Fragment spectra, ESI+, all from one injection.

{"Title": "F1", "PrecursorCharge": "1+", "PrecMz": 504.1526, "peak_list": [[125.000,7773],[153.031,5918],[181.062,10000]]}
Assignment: No annotation. Observed at 6.7 min.

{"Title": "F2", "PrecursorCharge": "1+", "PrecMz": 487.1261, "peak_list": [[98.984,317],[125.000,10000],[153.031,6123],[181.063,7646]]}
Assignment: Not annotated. Observed at 6.7 min.

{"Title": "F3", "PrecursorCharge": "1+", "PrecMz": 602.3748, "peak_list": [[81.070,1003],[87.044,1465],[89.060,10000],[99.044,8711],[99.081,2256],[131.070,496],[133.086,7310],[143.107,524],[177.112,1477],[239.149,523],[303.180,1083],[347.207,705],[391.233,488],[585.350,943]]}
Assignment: Ion C27H56NO13+, likely [M+NH4]+ of C27H52O13; structure open. Observed at 6.8 min.
Peak assignments: m/z 585.350 C27H53O13+ loss of NH3 | m/z 303.180 C15H27O6+ | m/z 239.149 C10H23O6+ | m/z 177.112 C8H17O4+ | m/z 143.107 C8H15O2+ | m/z 133.086 C6H13O3+ | m/z 131.070 C6H11O3+ | m/z 99.081 C6H11O+ | m/z 99.044 C5H7O2+ | m/z 89.060 C4H9O2+ | m/z 87.044 C4H7O2+ | m/z 81.070 C6H9+

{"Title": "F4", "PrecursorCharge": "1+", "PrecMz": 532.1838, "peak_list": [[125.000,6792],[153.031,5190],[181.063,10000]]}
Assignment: Not annotated. Observed at 6.7 min.

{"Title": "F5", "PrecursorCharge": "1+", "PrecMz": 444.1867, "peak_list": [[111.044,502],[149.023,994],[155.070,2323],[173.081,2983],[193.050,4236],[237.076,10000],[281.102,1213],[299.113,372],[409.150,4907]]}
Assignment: Ion C20H30NO10+, likely [M+NH4]+ of C20H26O10; structure open. Observed at 6.8 min.
Peak assignments: m/z 409.150 C20H25O9+ loss of H2O + NH3 | m/z 281.102 C14H17O6+ | m/z 237.076 C12H13O5+ | m/z 193.050 C10H9O4+ | m/z 173.081 C8H13O4+ | m/z 155.070 C8H11O3+ | m/z 149.023 C8H5O3+ | m/z 111.044 C6H7O2+

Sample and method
Source given for the study: environmental samples
MS platform: Q Exactive
Study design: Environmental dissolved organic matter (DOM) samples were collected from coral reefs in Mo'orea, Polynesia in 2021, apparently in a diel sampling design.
Run details: setting: coral reef; material: reef water dissolved organic matter
Study: Moorea2021 Diel PearlJam Recharge
Tags: Coral reefs, DOM
